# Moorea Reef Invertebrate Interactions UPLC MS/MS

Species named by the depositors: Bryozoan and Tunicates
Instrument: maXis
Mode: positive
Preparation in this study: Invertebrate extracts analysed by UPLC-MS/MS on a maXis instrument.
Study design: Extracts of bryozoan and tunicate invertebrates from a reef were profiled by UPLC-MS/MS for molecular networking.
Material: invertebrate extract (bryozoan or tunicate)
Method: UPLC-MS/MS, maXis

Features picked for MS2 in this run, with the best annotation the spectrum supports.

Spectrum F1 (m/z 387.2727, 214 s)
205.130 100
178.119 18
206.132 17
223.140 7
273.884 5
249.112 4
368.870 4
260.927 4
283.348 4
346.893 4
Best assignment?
Ion formula C20H36N4NaO2+; adduct and structure open. Confidence 0.98.

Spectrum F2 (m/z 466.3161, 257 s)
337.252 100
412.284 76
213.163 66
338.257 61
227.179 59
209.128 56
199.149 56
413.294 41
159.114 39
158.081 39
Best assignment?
Ion formula C26H44NO6+; adduct and structure open. Class: Steroids and steroid derivatives. Confidence 1.00.

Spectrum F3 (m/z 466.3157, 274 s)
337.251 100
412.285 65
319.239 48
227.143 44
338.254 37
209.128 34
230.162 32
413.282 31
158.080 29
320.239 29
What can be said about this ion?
Ion formula C26H44NO6+; adduct and structure open. Class: Steroids and steroid derivatives. Confidence 0.99.

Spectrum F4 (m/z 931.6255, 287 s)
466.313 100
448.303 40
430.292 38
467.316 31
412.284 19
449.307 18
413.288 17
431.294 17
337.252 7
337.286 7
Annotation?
Ion formula C52H87N2O12+; adduct and structure open. Class: Steroids and steroid derivatives. Confidence 1.00.

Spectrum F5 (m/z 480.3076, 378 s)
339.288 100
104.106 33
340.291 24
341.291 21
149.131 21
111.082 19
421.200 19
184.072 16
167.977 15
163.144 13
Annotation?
Ion formula C23H47NO7P+; adduct and structure open. Class: Glycerophospholipids. Confidence 0.92.

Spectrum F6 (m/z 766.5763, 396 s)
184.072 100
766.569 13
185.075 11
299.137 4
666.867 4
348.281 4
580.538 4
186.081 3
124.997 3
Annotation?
Ion formula C44H81NO7P+; adduct and structure open. Class: Glycerophospholipids. Confidence 1.00.
